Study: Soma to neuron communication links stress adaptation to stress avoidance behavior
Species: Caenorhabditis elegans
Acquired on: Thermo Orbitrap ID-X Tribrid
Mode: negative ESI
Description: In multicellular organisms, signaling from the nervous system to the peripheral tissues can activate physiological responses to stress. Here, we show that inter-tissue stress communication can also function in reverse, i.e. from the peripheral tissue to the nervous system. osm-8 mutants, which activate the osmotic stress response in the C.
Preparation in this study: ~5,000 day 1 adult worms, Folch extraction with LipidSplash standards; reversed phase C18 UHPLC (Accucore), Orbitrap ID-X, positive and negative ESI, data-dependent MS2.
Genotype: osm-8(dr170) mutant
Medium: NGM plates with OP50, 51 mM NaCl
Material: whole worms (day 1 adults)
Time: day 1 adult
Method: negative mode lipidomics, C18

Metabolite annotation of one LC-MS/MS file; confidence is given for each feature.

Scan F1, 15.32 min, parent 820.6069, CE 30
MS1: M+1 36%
104.086 = 53 / 166.988 = 51 / 172.924 = 63 / 220.259 = 52 / 255.233 = 842 = C16H31O2- / 257.271 = 54 / 269.250 = 200 / 283.265 = 999 = C18H35O2- / 648.027 = 55 / 720.064 = 66 / 746.570 = 366 = C41H81NO8P- loss of C3H6O2 / 747.576 = 58
Interpretation: PC 16:0_18:0, C42H84NO8P, [M+CH3COO]-; phosphatidylcholine by its class-specific fragments.

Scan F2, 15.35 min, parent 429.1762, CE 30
59.014 = 999 = C2H3O2- / 78.902 = 279 / 87.009 = 388 = C3H3O3- / 406.856 = 306
Interpretation: Ion formula C20H29O10-; adduct and structure open.

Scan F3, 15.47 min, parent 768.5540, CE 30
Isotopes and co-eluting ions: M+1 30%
114.850 = 56 / 277.217 = 999 = C18H29O2- / 295.265 = 60 / 311.295 = 366 = C20H39O2- / 327.915 = 66 / 508.341 = 65 = C25H51NO7P- / 549.942 = 53
Interpretation: Likely formula C43H80NO8P ([M-H]-, ion C43H79NO8P-). Class: Glycerophospholipids.

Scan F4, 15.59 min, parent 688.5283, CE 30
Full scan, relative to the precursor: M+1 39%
241.217 = 999 = C15H29O2- / 242.222 = 41 / 464.316 = 70 / 688.529 = 84 = C38H75NO7P- (precursor)
Interpretation: Likely formula C38H76NO7P ([M-H]-, ion C38H75NO7P-). Class: Glycerophospholipids.

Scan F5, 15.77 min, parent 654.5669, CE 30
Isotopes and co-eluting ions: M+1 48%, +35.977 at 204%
254.250 = 48 = C16H32NO- / 327.293 = 41 / 352.323 = 58 / 594.547 = 999 = C37H72NO4- loss of C2H4O2 / 595.552 = 151
Interpretation: Lipid Cer 37:1;O3 (C37H73NO4, [M+CH3COO]-); chains and positions are not fixed.
